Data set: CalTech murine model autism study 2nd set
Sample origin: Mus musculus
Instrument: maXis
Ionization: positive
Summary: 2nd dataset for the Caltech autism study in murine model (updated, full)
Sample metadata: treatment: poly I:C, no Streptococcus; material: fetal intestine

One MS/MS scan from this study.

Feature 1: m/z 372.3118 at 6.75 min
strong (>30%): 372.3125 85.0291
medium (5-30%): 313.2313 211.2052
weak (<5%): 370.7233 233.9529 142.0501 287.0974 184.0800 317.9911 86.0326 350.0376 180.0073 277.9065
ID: Ion formula C21H42NO4+; adduct and structure open. Class: Fatty Acyls. Estimated probability 0.98.
Annotated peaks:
- m/z 372.3125 precursor
- m/z 211.2052 C14H27O+
- m/z 142.0501 C6H8NO3+
- m/z 85.0291 C4H5O2+
